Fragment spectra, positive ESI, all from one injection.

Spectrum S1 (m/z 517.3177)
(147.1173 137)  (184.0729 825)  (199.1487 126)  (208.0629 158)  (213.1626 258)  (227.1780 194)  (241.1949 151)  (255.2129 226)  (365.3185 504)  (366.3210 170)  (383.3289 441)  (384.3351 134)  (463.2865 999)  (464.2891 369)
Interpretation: Formula C27H48O7S ([M+H]+), rings plus double bonds: 4. No structure assigned. RT 5.5 min.
Fragment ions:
- 463.2865 C27H43O4S+
- 255.2129 C16H31S+
- 241.1949 C18H25+
- 227.1780 C17H23+
- 213.1626 C16H21+
- 199.1487 C15H19+
- 147.1173 C11H15+

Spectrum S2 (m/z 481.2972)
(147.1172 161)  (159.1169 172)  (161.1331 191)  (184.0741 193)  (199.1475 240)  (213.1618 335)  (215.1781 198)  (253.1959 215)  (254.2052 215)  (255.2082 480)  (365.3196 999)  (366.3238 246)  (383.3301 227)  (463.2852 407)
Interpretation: Level 3: related to the [M+H-2H2O]+ ion of a known compound, CC(CCCC(C)(O)COS(=O)(=O)O)C1CCC2C3C(O)CC4CC(O)CCC4(C)C3CC(O)C12C, with -O (-15.9949 Da). Ion formula C27H45O5S+. Treat the relationship as a lead only. RT 5.5 min.
Fragment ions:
- 463.2852 C27H43O4S+
- 383.3301 C27H43O+
- 365.3196 C24H45S+
- 255.2082 C19H27+
- 215.1781 C16H23+
- 213.1618 C16H21+
- 199.1475 C15H19+
- 159.1169 C12H15+
- 147.1172 C11H15+

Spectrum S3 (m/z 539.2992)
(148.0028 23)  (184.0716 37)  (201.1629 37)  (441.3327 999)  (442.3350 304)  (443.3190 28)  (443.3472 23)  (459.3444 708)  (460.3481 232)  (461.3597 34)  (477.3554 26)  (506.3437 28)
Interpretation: Likely formula C27H48O7S ([M+Na]+, ion C27H48NaO7S+). (p = 0.97). RT 5.5 min.
Fragment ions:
- 459.3444 C27H48NaO4+
- 441.3327 C27H46NaO3+

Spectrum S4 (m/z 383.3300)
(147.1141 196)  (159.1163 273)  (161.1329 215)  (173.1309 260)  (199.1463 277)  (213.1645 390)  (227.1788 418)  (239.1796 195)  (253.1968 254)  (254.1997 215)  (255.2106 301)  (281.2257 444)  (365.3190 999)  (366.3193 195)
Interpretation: Composition C27H43O+; not identified further. May be an in-source fragment. (p = 1.00). RT 5.5 min.
Fragment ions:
- 365.3190 C27H41+
- 281.2257 C21H29+
- 255.2106 C19H27+
- 239.1796 C18H23+
- 227.1788 C17H23+
- 213.1645 C16H21+
- 199.1463 C15H19+
- 173.1309 C13H17+
- 161.1329 C12H17+
- 159.1163 C12H15+

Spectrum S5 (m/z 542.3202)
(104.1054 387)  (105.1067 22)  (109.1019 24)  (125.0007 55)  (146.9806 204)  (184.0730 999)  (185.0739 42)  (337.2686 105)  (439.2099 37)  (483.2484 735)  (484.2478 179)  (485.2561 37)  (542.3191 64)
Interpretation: Composition C26H50NNaO7P+; not identified further. Class: Glycerophospholipids. (p = 0.99). RT 5.8 min.
Fragment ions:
- 542.3191 C26H50NNaO7P+ precursor
- 483.2484 C23H41NaO7P+
- 337.2686 C19H38NaO3+
- 146.9806 C2H5NaO4P+
- 104.1054 C5H14NO+

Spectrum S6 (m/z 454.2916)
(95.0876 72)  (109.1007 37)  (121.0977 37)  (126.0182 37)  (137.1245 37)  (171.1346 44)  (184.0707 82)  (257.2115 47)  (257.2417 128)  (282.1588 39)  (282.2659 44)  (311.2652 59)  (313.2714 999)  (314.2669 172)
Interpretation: Composition C21H45NO7P+; not identified further. (p = 0.99). RT 5.8 min.
Fragment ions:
- 314.2669 C18H36NO3+
- 313.2714 C19H37O3+
- 257.2115 C15H29O3+

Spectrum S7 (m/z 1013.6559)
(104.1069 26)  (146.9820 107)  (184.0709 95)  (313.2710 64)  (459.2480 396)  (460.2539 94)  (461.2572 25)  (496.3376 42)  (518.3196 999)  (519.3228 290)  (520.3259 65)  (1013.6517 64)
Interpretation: Composition C48H100N2NaO14P2+; not identified further. (p = 0.99). RT 5.8 min.
Fragment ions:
- 1013.6517 C48H100N2NaO14P2+ precursor
- 146.9820 C2H5NaO4P+

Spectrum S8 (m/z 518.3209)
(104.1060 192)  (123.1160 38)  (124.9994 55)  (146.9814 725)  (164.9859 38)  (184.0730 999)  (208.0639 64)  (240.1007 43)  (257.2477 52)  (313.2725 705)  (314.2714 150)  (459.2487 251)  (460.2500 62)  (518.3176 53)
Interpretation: Composition C24H50NNaO7P+; not identified further. Class: Glycerophospholipids. (p = 1.00). RT 5.9 min.
Fragment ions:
- 518.3176 C24H50NNaO7P+ precursor
- 459.2487 C21H41NaO7P+
- 313.2725 C19H37O3+
- 257.2477 C16H33O2+
- 146.9814 C2H5NaO4P+
- 104.1060 C5H14NO+

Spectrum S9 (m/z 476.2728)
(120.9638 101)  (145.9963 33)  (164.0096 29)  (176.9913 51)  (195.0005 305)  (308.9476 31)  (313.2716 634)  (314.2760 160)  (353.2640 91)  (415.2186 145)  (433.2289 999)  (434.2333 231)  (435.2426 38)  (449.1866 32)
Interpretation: Tentative: LPE 16:0 (C21H44NO7P, [M+Na]+). RT 5.9 min.
Fragment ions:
- 433.2289 C19H39NaO7P+
- 415.2186 C19H37NaO6P+
- 353.2640 C19H38NaO4+
- 313.2716 C19H37O3+
- 195.0005 C3H9NaO6P+
- 176.9913 C3H7NaO5P+
- 145.9963 C2H6NNaO3P+

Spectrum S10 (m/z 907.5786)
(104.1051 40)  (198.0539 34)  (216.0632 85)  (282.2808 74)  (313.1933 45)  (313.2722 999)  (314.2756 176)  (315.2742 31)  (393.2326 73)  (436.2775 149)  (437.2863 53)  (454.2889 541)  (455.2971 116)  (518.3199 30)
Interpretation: Composition C42H89N2O14P2+; not identified further. (p = 1.00). RT 5.9 min.
Fragment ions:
- 454.2889 C21H45NO7P+
- 313.2722 C19H37O3+
- 104.1051 C5H14NO+

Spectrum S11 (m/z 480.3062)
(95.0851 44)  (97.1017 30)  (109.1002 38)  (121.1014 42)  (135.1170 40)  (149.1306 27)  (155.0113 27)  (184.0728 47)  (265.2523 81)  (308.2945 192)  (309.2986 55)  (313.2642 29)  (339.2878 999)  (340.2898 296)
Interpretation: LPE 18:1, C23H46NO7P, [M+H]+; lysophosphatidylethanolamine by its class-specific fragments. RT 6.0 min.
Fragment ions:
- 339.2878 C21H39O3+
- 308.2945 C20H38NO+
- 265.2523 C18H33O+
- 121.1014 C9H13+
- 95.0851 C7H11+

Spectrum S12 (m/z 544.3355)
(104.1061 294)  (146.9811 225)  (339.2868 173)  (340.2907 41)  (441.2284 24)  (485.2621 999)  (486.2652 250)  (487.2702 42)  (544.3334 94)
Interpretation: Likely formula C26H52NO7P ([M+Na]+, ion C26H52NNaO7P+). (p = 0.99). RT 6.1 min.
Fragment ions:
- 544.3334 C26H52NNaO7P+ precursor
- 485.2621 C23H43NaO7P+
- 146.9811 C2H5NaO4P+
- 104.1061 C5H14NO+

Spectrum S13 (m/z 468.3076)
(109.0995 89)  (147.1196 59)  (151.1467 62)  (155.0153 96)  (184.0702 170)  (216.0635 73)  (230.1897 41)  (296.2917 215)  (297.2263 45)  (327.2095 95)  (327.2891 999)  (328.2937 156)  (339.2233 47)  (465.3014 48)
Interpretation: Composition C22H47NO7P+; not identified further. (p = 0.97). RT 6.1 min.
Fragment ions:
- 327.2891 C20H39O3+
- 296.2917 C19H38NO+
- 230.1897 C16H24N+
- 151.1467 C11H19+
- 109.0995 C8H13+

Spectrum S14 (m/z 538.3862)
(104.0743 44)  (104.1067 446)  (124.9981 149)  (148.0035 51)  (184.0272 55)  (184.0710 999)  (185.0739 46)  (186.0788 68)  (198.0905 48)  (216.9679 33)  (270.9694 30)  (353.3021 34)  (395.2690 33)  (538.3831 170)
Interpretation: Lipid: LPC 19:0 (C27H56NO7P, [M+H]+). RT 6.2 min.
Fragment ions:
- 538.3831 C27H57NO7P+ precursor
- 198.0905 C13H12NO+
- 184.0710 C5H15NO4P+
- 124.9981 C2H6O4P+
- 104.1067 C5H14NO+

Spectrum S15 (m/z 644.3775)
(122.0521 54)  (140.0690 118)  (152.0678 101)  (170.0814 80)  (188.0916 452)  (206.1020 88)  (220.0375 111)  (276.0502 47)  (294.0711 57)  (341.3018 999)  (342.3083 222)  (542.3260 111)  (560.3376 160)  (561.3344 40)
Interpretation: Likely formula C29H58NO12P ([M+H]+, ion C29H59NO12P+). (p = 0.92). RT 6.2 min.
Fragment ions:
- 561.3344 C25H54O11P+
- 341.3018 C21H41O3+
- 294.0711 C10H17NO7P+
- 276.0502 C13H10NO6+
- 206.1020 C8H16NO5+
- 188.0916 C8H14NO4+
- 170.0814 C8H12NO3+
- 140.0690 C7H10NO2+
Possible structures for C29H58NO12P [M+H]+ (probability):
- 0.32 CCCCCCCCCCCCCCCCCC(=O)OCC(O)COP(=O)(O)OCCNCC1(O)OCC(O)C(O)C1O
- 0.17 CCCCCCCCCCCCCCCCCC(=O)OC(CO)COP(=O)(O)OCCNCC1(O)OCC(O)C(O)C1O
- 0.51 not listed

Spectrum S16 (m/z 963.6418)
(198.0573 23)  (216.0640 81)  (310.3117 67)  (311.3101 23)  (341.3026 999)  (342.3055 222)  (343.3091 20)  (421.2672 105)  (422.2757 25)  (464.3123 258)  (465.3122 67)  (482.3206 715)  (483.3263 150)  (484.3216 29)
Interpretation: Composition C46H97N2O14P2+; not identified further. (p = 0.95). RT 6.4 min.
Fragment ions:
- 341.3026 C21H41O3+
- 216.0640 C12H10NO3+

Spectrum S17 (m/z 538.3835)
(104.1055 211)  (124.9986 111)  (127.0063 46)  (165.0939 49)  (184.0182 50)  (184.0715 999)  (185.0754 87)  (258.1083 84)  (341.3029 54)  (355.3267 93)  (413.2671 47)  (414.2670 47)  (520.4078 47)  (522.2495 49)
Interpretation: [M+H]+ of LPC 19:0, C27H56NO7P (rule-based lipid annotation). Branching and the place of the chain on the backbone are not determined. RT 6.7 min.
Fragment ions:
- 413.2671 C19H42O7P+
- 341.3029 C21H41O3+
- 258.1083 C8H21NO6P+
- 184.0715 C5H15NO4P+
- 124.9986 C2H6O4P+
- 104.1055 C5H14NO+

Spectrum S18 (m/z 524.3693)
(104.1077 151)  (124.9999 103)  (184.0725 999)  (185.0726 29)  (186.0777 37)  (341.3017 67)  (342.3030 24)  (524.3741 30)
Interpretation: [M+H]+ of LPC 18:0, C26H54NO7P (rule-based lipid annotation). RT 7.0 min.
Fragment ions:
- 524.3741 C26H55NO7P+ precursor
- 341.3017 C21H41O3+
- 184.0725 C5H15NO4P+
- 124.9999 C2H6O4P+
- 104.1077 C5H14NO+

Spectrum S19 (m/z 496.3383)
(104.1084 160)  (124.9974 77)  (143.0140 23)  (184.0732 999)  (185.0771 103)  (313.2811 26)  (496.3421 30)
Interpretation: Composition C24H51NO7P+; not identified further. This ion alone may not settle the call. (p = 0.96). RT 7.0 min.

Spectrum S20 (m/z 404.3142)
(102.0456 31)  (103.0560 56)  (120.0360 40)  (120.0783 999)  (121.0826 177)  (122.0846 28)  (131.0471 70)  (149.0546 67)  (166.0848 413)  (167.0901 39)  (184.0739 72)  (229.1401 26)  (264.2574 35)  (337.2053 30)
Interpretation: C25H41NO3, seen as [M+H]+. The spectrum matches Phe-C16:0, CCCCCCCCCCCCCCCC(=O)NC(Cc1ccccc1)C(=O)O (MSI level 2). Alternative with the same formula: FA 16:0 amide of phenylalanine. RT 7.5 min.
Fragment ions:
- 166.0848 C9H12NO2+

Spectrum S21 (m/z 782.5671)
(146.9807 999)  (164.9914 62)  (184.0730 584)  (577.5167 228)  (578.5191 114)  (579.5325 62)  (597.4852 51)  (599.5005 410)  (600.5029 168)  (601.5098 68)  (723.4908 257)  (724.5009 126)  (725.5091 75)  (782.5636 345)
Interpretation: Likely formula C42H82NO8P ([M+Na]+, ion C42H82NNaO8P+). (p = 0.95). RT 7.5 min.
Fragment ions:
- 782.5636 C42H82NNaO8P+ precursor
- 725.5091 C39H75NaO8P+
- 723.4908 C39H73NaO8P+
- 164.9914 C2H7NaO5P+
- 146.9807 C2H5NaO4P+

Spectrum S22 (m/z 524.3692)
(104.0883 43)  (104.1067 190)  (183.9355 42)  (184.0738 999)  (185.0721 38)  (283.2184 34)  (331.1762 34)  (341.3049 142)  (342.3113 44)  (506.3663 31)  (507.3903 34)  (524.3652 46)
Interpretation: lysophosphatidylcholine; LPC 18:0; C26H54NO7P; [M+H]+. RT 7.6 min.
Fragment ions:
- 524.3652 C26H55NO7P+ precursor
- 341.3049 C21H41O3+
- 104.1067 C5H14NO+

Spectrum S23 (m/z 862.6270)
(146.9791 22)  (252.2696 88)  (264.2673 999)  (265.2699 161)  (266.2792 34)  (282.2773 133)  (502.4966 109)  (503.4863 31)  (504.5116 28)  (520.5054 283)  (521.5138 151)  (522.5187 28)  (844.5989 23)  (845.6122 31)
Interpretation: [M+H]+ of Hex2Cer 18:1;O2/16:0, C46H87NO13; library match, given at the level the spectrum supports. RT 8.4 min.
Fragment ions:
- 504.5116 C34H66NO+
- 502.4966 C34H64NO+
- 282.2773 C18H36NO+
- 264.2673 C18H34N+

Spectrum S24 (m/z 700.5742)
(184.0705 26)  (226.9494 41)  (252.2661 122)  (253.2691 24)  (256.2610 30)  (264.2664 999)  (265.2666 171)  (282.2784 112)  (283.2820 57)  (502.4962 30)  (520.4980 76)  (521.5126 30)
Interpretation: Level 3: C40H77NO8 | [M+H]+ | HexCer 18:1;O2/16:0 or isomer. RT 8.7 min.
Fragment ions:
- 502.4962 C34H64NO+
- 282.2784 C18H36NO+
- 264.2664 C18H34N+
- 256.2610 C16H34NO+
- 252.2661 C17H34N+

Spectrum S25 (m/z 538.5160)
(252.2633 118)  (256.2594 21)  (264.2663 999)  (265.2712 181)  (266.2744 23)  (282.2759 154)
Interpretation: Fragments are those of a ceramide. Mass fits Cer 18:1;O2/16:0, C34H67NO3, as [M+H]+. Double-bond positions are not determined. RT 9.4 min.
Fragment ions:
- 282.2759 C18H36NO+
- 264.2663 C18H34N+

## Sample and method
Source given for the study: animalia
Instrument: maXis
Preparation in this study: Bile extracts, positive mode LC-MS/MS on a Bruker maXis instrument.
Method: positive mode LC-MS/MS, maXis
Material: bile
Title: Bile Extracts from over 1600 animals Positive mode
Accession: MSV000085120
